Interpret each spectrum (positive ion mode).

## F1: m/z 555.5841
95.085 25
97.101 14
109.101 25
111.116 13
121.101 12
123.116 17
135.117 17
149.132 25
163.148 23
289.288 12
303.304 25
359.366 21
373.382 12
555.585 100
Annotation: Fragment formulas: 303.304 C22H39+, 95.085 C7H11+. Ion formula C40H75+; adduct and structure open. Estimated probability 0.93. Retention 25.2 min.

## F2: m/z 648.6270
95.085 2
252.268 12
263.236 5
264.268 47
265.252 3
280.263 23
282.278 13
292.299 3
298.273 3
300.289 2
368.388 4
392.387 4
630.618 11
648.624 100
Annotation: [M+H]+ of Cer 18:1;O2/24:1, C42H81NO3 (rule-based lipid annotation). Retention 25.3 min.

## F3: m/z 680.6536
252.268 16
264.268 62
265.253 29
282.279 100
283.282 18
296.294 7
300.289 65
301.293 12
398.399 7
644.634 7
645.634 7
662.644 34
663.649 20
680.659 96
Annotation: Assigned ions: 662.644 C43H84NO3+, 300.289 C18H38NO2+, 282.279 C18H36NO+, 265.253 C18H33O+, 264.268 C18H34N+, 252.268 C17H34N+. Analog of Cer 42:1;O3; mass difference +14.0157, +CH2. 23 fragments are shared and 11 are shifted. That gives C43H85NO4 ([M+H]+). Probably one more CH2 (methylated form or homolog); the site is not known. Retention 25.3 min.

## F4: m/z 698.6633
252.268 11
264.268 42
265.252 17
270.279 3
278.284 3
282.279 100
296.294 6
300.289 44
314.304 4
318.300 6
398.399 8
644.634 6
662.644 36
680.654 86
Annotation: Fragment formulas: 680.654 C43H86NO4+, 300.289 C18H38NO2+, 282.279 C18H36NO+. Ion C43H88NO5+, likely [M+H]+ of C43H87NO5; structure open. Estimated probability 0.99. Retention 25.3 min.

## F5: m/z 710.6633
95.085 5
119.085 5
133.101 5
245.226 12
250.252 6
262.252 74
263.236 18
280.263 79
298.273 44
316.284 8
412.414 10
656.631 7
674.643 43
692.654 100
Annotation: Peaks explained: 692.654 C44H86NO4+, 280.263 C18H34NO+. Ion C44H88NO5+, likely [M+H]+ of C44H87NO5; structure open. Likely class: Sphingolipids. Estimated probability 0.98. Retention 25.3 min.

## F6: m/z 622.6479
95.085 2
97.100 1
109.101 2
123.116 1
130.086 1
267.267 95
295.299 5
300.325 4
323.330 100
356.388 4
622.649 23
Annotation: Best ion formula, uncertain: C41H84NO2+. Estimated probability 0.86. Retention 25.4 min.

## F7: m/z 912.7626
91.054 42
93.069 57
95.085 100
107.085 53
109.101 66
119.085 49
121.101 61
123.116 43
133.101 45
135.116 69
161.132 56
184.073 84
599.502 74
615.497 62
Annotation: Main product ions: 615.497 C39H67O5+, 599.502 C39H67O4+, 135.116 C10H15+, 121.101 C9H13+, 109.101 C8H13+, 95.085 C7H11+. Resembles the [M+NH4]+ spectrum of TG 54:7 (m/z 894.7545); the precursor differs by +H2O. (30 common, 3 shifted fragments) That gives C57H102NO7+. The formula is firmer than the structure. Retention 25.5 min.

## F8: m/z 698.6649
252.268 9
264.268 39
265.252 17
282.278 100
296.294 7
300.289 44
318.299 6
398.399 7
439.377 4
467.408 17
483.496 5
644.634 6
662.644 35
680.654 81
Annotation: Fragment formulas: 680.654 C43H86NO4+, 300.289 C18H38NO2+, 282.278 C18H36NO+. Ion C43H88NO5+, likely [M+H]+ of C43H87NO5; structure open. Estimated probability 0.99. Retention 25.5 min.

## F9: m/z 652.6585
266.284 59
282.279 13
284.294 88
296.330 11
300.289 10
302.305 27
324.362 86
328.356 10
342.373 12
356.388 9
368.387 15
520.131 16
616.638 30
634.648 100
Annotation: Fragments: 634.648 C42H84NO2+, 324.362 C22H46N+, 284.294 C18H38NO+, 266.284 C18H36N+. Ion C42H86NO3+, likely [M+H]+ of C42H85NO3; structure open. Likely class: Sphingolipids. Estimated probability 0.99. Retention 25.5 min.

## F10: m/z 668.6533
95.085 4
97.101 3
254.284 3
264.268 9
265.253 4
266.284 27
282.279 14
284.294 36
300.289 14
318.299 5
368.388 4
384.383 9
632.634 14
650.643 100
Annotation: Ion C42H86NO4+, likely [M+H]+ of C42H85NO4; structure open. Likely class: Sphingolipids. Estimated probability 0.97. Retention 25.6 min.

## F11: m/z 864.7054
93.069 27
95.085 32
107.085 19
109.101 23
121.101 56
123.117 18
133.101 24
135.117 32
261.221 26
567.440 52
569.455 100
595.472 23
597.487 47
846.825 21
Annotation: Level 3: TG 52:8 | C55H90O6 | [M+NH4]+. Retention 25.7 min.

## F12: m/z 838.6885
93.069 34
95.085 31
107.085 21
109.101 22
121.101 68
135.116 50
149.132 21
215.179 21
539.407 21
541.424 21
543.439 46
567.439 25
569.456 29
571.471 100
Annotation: Level 3: TG 50:7 | C53H88O6 | [M+NH4]+. Only the total of carbons and double bonds is known. Retention 25.7 min.

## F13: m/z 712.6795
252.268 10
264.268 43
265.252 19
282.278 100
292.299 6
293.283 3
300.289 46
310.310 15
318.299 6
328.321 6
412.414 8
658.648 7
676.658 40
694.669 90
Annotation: Ion C44H90NO5+, likely [M+H]+ of C44H89NO5; structure open. Likely class: Sphingolipids. Estimated probability 0.99. Retention 25.7 min.

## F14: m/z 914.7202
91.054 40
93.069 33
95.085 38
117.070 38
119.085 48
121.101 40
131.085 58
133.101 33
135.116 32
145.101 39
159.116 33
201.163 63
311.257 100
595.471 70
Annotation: Lipid: TG 56:11 (C59H92O6, [M+NH4]+). Sum composition; the individual chains are not resolved. Retention 25.8 min.

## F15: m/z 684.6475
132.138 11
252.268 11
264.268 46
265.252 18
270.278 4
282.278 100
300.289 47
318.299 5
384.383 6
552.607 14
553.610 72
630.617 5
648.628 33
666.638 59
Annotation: Ion C42H86NO5+, likely [M+H]+ of C42H85NO5; structure open. Estimated probability 0.92. Retention 25.8 min.

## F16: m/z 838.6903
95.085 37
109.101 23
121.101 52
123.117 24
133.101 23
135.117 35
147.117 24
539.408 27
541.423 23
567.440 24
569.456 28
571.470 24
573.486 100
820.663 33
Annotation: Level 3: TG 50:7 | C53H88O6 | [M+NH4]+. Retention 25.9 min.

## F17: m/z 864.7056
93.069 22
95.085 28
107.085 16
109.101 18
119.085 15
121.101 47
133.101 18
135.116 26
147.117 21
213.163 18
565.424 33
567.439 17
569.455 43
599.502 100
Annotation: Fragments: 599.502 C39H67O4+, 569.455 C37H61O4+, 121.101 C9H13+. Level 3: TG 52:8 | C55H90O6 | [M+NH4]+. Sum composition; the individual chains are not resolved. Retention 26.0 min.

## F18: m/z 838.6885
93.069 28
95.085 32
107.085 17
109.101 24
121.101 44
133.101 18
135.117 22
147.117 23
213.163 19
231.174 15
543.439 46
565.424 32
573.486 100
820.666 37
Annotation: Lipid: TG 50:7 (C53H88O6, [M+NH4]+). Sum composition; the individual chains are not resolved. Retention 26.1 min.

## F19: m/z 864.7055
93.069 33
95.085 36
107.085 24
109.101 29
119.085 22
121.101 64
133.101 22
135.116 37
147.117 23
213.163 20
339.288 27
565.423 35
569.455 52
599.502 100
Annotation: Level 3: TG 52:8 | C55H90O6 | [M+NH4]+. Retention 26.1 min.

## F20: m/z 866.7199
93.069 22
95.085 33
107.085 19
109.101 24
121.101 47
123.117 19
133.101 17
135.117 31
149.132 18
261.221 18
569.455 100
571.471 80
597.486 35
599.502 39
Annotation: Main product ions: 571.471 C37H63O4+, 569.455 C37H61O4+. Lipid: TG 52:7 (C55H92O6, [M+NH4]+). Only the total of carbons and double bonds is known. Retention 26.2 min.

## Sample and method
Source given for the study: soil microbial community
Instrument: LTQ Orbitrap Velos Pro
Preparation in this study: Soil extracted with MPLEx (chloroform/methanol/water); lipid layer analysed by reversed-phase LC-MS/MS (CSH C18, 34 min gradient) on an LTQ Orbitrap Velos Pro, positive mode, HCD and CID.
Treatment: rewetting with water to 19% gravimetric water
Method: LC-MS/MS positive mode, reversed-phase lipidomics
Material: arid grassland soil
Time: 30 min after wet-up
Dataset: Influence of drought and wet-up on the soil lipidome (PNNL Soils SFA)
